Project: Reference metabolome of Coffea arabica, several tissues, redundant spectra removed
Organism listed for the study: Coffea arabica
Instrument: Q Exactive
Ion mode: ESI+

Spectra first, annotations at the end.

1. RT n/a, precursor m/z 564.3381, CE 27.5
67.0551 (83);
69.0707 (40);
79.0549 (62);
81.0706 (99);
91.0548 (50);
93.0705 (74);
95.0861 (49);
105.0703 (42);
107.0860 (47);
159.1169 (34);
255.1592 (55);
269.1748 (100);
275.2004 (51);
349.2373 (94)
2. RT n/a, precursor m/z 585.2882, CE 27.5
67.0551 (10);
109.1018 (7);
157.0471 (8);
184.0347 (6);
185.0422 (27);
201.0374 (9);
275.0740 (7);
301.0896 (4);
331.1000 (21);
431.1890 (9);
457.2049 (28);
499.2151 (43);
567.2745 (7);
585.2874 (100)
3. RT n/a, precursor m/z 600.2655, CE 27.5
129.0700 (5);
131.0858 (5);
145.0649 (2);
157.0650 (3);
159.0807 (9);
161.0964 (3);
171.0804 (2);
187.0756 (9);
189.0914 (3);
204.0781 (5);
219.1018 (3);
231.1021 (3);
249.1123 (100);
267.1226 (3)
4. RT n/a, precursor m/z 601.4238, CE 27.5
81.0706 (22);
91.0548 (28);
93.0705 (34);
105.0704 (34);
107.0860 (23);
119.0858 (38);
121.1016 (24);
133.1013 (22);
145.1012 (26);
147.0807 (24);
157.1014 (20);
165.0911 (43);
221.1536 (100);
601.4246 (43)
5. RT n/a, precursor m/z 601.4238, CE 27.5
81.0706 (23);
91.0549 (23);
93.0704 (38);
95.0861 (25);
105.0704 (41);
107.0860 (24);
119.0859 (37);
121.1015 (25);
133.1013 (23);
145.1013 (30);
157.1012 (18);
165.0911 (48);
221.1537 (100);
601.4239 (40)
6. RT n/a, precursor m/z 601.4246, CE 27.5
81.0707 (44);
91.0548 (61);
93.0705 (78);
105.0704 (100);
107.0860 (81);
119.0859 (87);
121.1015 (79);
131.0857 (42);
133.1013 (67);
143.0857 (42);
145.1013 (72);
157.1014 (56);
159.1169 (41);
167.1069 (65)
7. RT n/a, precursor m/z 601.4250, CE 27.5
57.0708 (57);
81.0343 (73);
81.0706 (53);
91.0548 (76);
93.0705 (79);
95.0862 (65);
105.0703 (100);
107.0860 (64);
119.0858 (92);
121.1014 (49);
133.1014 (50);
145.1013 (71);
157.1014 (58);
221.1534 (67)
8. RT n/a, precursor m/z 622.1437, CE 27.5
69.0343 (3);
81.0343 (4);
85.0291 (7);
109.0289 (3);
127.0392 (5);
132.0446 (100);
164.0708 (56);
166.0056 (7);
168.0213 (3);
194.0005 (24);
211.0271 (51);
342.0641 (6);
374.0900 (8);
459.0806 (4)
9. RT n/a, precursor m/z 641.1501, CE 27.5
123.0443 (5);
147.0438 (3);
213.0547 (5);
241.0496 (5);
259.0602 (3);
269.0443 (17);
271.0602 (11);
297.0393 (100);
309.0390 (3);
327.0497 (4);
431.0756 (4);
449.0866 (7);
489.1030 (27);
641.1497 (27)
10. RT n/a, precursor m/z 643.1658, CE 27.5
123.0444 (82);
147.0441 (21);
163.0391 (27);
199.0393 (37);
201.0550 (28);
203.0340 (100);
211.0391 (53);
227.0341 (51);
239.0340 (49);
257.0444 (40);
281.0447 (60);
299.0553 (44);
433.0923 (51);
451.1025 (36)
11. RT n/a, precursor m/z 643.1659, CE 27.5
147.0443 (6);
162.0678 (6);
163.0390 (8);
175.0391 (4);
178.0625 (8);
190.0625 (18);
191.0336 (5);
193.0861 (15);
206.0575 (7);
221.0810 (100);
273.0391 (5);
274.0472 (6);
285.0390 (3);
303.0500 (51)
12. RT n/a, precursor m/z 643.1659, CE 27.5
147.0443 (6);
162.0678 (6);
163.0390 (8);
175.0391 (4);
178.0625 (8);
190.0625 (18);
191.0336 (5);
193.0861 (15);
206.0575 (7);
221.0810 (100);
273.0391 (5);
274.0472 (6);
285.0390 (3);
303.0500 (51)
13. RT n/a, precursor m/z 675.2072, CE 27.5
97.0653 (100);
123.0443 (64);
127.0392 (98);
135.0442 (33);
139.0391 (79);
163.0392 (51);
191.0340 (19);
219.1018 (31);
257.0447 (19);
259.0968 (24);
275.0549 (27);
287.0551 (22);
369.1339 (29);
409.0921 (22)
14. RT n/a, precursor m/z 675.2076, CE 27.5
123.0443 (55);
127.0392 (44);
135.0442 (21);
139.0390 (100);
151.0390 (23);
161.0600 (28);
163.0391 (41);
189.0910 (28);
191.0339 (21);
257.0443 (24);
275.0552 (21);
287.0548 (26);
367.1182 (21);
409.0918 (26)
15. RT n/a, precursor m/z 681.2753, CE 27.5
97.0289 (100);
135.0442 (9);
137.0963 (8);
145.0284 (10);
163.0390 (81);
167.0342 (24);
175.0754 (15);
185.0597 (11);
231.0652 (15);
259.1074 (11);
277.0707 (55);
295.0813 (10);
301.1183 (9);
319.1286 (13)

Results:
1 (564.3381): C27H50NO11+; most likely C27H46O11 as [M+NH4]+. No structure assigned.
Annotated peaks: m/z 67.0551 C5H7+; m/z 69.0707 C5H9+; m/z 79.0549 C6H7+; m/z 81.0706 C6H9+; m/z 91.0548 C7H7+; m/z 93.0705 C7H9+; m/z 95.0861 C7H11+; m/z 105.0703 C8H9+; m/z 107.0860 C8H11+; m/z 159.1169 C12H15+; m/z 255.1592 C14H23O4+; m/z 269.1748 C15H25O4+; m/z 275.2004 C18H27O2+
2 (585.2882): C27H46NaO12+; most likely C27H46O12 as [M+Na]+. No structure assigned.
Annotated peaks: m/z 67.0551 C5H7+; m/z 109.1018 C8H13+; m/z 157.0471 C5H10NaO4+; m/z 185.0422 C6H10NaO5+; m/z 201.0374 C6H10NaO6+; m/z 275.0740 C9H16NaO8+; m/z 301.0896 C11H18NaO8+; m/z 331.1000 C12H20NaO9+; m/z 431.1890 C18H32NaO10+; m/z 457.2049 C20H34NaO10+; m/z 499.2151 C22H36NaO11+ (C5H10O lost); m/z 585.2874 precursor
3 (600.2655): C28H42NO13+; most likely C28H38O13 as [M+NH4]+. No structure assigned.
Annotated peaks: m/z 129.0700 C10H9+; m/z 131.0858 C10H11+; m/z 159.0807 C11H11O+; m/z 187.0756 C12H11O2+; m/z 249.1123 C14H17O4+
Chance of each structure for C28H38O13 [M+NH4]+: Lyoniresinol 9'-glucoside, COc1cc(C2c3c(cc(OC)c(O)c3OC)CC(CO)C2COC2OC(CO)C(O)C(O)C2O)cc(OC)c1O 0.26; Lyoniresinol 9-glucoside, COc1cc(C2c3c(cc(OC)c(O)c3OC)CC(COC3OC(CO)C(O)C(O)C3O)C2CO)cc(OC)c1O 0.07; not listed 0.67
4 (601.4238): Ion formula C40H57O4+; adduct and structure open. Class: Prenol lipids.
Annotated peaks: m/z 81.0706 C6H9+; m/z 91.0548 C7H7+; m/z 93.0705 C7H9+; m/z 105.0704 C8H9+; m/z 107.0860 C8H11+; m/z 119.0858 C9H11+; m/z 121.1016 C9H13+; m/z 133.1013 C10H13+; m/z 145.1012 C11H13+; m/z 147.0807 C10H11O+; m/z 157.1014 C12H13+; m/z 165.0911 C10H13O2+; m/z 221.1536 C14H21O2+; m/z 601.4246 precursor
5 (601.4238): Ion formula C40H57O4+; adduct and structure open.
Annotated peaks: m/z 81.0706 C6H9+; m/z 91.0549 C7H7+; m/z 93.0704 C7H9+; m/z 95.0861 C7H11+; m/z 105.0704 C8H9+; m/z 107.0860 C8H11+; m/z 119.0859 C9H11+; m/z 121.1015 C9H13+; m/z 133.1013 C10H13+; m/z 145.1013 C11H13+; m/z 157.1012 C12H13+; m/z 165.0911 C10H13O2+; m/z 221.1537 C14H21O2+; m/z 601.4239 precursor
6 (601.4246): Ion formula C40H57O4+; adduct and structure open. Class: Prenol lipids.
Annotated peaks: m/z 81.0707 C6H9+; m/z 91.0548 C7H7+; m/z 93.0705 C7H9+; m/z 105.0704 C8H9+; m/z 107.0860 C8H11+; m/z 119.0859 C9H11+; m/z 121.1015 C9H13+; m/z 131.0857 C10H11+; m/z 133.1013 C10H13+; m/z 143.0857 C11H11+; m/z 145.1013 C11H13+; m/z 157.1014 C12H13+; m/z 159.1169 C12H15+; m/z 167.1069 C10H15O2+
7 (601.4250): Ion formula C40H57O4+; adduct and structure open.
Annotated peaks: m/z 57.0708 C4H9+; m/z 81.0343 C5H5O+; m/z 81.0706 C6H9+; m/z 91.0548 C7H7+; m/z 93.0705 C7H9+; m/z 95.0862 C7H11+; m/z 105.0703 C8H9+; m/z 107.0860 C8H11+; m/z 119.0858 C9H11+; m/z 121.1014 C9H13+; m/z 133.1014 C10H13+; m/z 145.1013 C11H13+; m/z 157.1014 C12H13+; m/z 221.1534 C14H21O2+
8 (622.1437): Not annotated.
9 (641.1501): C31H29O15+; most likely C31H28O15 as [M+H]+. No structure assigned.
Annotated peaks: m/z 123.0443 C7H7O2+; m/z 213.0547 C13H9O3+; m/z 241.0496 C14H9O4+; m/z 269.0443 C15H9O5+; m/z 271.0602 C15H11O5+; m/z 297.0393 C16H9O6+; m/z 431.0756 C24H15O8+; m/z 449.0866 C24H17O9+; m/z 489.1030 C23H21O12+; m/z 641.1497 precursor
10 (643.1658): C31H31O15+; most likely C31H30O15 as [M+H]+. No structure assigned.
Annotated peaks: m/z 123.0444 C7H7O2+; m/z 147.0441 C9H7O2+; m/z 163.0391 C9H7O3+; m/z 199.0393 C12H7O3+; m/z 201.0550 C12H9O3+; m/z 203.0340 C11H7O4+; m/z 211.0391 C13H7O3+; m/z 227.0341 C13H7O4+; m/z 257.0444 C14H9O5+; m/z 281.0447 C16H9O5+; m/z 299.0553 C16H11O6+; m/z 433.0923 C24H17O8+; m/z 451.1025 C24H19O9+
11 (643.1659): Ion formula C31H31O15+; adduct and structure open.
Annotated peaks: m/z 147.0443 C9H7O2+; m/z 163.0390 C9H7O3+; m/z 175.0391 C10H7O3+; m/z 190.0625 C11H10O3+•; m/z 191.0336 C10H7O4+; m/z 193.0861 C11H13O3+; m/z 221.0810 C12H13O4+; m/z 273.0391 C14H9O6+; m/z 303.0500 C15H11O7+
12 (643.1659): Ion formula C31H31O15+; adduct and structure open.
Annotated peaks: m/z 147.0443 C9H7O2+; m/z 163.0390 C9H7O3+; m/z 175.0391 C10H7O3+; m/z 190.0625 C11H10O3+•; m/z 191.0336 C10H7O4+; m/z 193.0861 C11H13O3+; m/z 221.0810 C12H13O4+; m/z 273.0391 C14H9O6+; m/z 303.0500 C15H11O7+
13 (675.2072): C36H35O13+; most likely C36H34O13 as [M+H]+. No structure assigned.
Annotated peaks: m/z 97.0653 C6H9O+; m/z 123.0443 C7H7O2+; m/z 127.0392 C6H7O3+; m/z 135.0442 C8H7O2+; m/z 139.0391 C7H7O3+; m/z 163.0392 C9H7O3+; m/z 191.0340 C10H7O4+; m/z 219.1018 C13H15O3+; m/z 257.0447 C14H9O5+; m/z 259.0968 C15H15O4+; m/z 275.0549 C14H11O6+; m/z 287.0551 C15H11O6+; m/z 369.1339 C21H21O6+; m/z 409.0921 C22H17O8+
14 (675.2076): C36H35O13+; most likely C36H34O13 as [M+H]+. No structure assigned.
Annotated peaks: m/z 123.0443 C7H7O2+; m/z 127.0392 C6H7O3+; m/z 135.0442 C8H7O2+; m/z 139.0390 C7H7O3+; m/z 151.0390 C8H7O3+; m/z 161.0600 C10H9O2+; m/z 163.0391 C9H7O3+; m/z 189.0910 C12H13O2+; m/z 191.0339 C10H7O4+; m/z 257.0443 C14H9O5+; m/z 275.0552 C14H11O6+; m/z 287.0548 C15H11O6+; m/z 367.1182 C21H19O6+; m/z 409.0918 C22H17O8+
15 (681.2753): Ion formula C33H45O15+; adduct and structure open.
Annotated peaks: m/z 97.0289 C5H5O2+; m/z 135.0442 C8H7O2+; m/z 137.0963 C9H13O+; m/z 145.0284 C9H5O2+; m/z 163.0390 C9H7O3+; m/z 167.0342 C8H7O4+; m/z 175.0754 C11H11O2+; m/z 185.0597 C12H9O2+; m/z 231.0652 C13H11O4+; m/z 277.0707 C14H13O6+; m/z 295.0813 C14H15O7+
